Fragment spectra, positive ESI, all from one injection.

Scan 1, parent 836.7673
184.075   4 C12H10NO+
535.464   3
537.462   4
537.485   25 C34H65O4+
549.476   3
549.496   9
551.498   8
551.531   3
563.503   31 C36H67O4+
563.551   4
565.510   10
565.536   5
577.516   23 C37H69O4+
591.522   2
651.527   23
651.628   2 C42H83O4+
696.749   2
836.773   100 precursor
Call: Ion formula C52H102NO6+; adduct and structure open. Class: Glycerolipids. Retention time: 10.4 min.

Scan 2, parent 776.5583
131.087   5
133.100   4 C10H13+
135.118   5
147.116   13 C11H15+
149.133   6 C11H17+
159.119   9
161.133   7 C12H17+
175.150   4
203.180   4 C15H23+
301.141   8 C11H26O7P+
369.252   9
369.349   47
385.274   59
392.297   34 C27H38NO+
716.478   4
759.811   14
774.066   18
776.562   100 precursor
Call: Ion formula C45H79NO7P+; adduct and structure open. Class: Glycerophospholipids. Retention time: 10.5 min.

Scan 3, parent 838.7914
537.489   6 C34H65O4+
551.505   54 C35H67O4+
565.520   20 C36H69O4+
579.536   29 C37H71O4+
593.555   2
653.548   2
838.791   100 precursor
Call: triacylglycerol; TG 49:0; C52H100O6; [M+NH4]+. Retention time: 10.6 min.

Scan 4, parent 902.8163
407.258   2
502.316   2
579.537   100 C37H71O4+
601.521   10 C39H69O4+
603.536   9 C39H71O4+
605.549   2
629.550   7 C41H73O4+
694.542   17
885.795   3
902.818   73 precursor
Call: Likely formula C57H104O6 ([M+NH4]+, ion C57H108NO6+). Class: Glycerolipids. Retention time: 10.7 min.

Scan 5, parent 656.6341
147.117   2
161.133   2
369.353   100 C27H45+
371.360   11
656.636   13 precursor
Call: [M+NH4]+ of CE 17:0, C44H78O2 (rule-based lipid annotation). Retention time: 11.0 min.

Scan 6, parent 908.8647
579.535   9 C37H71O4+
607.569   63 C39H75O4+
635.599   10 C41H79O4+
649.614   1
663.633   2
871.779   53
908.870   100 precursor
Call: triacylglycerol; TG 54:0; C57H110O6; [M+NH4]+. Retention time: 11.2 min.

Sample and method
Source: Mus musculus
This injection: time: 1 year old; genotype: wild type; material: retinal tissue
Study: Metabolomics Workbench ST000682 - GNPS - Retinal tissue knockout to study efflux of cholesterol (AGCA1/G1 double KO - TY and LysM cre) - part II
Tags: Metabolomics Workbench, ST000682, MS analysis
Accession: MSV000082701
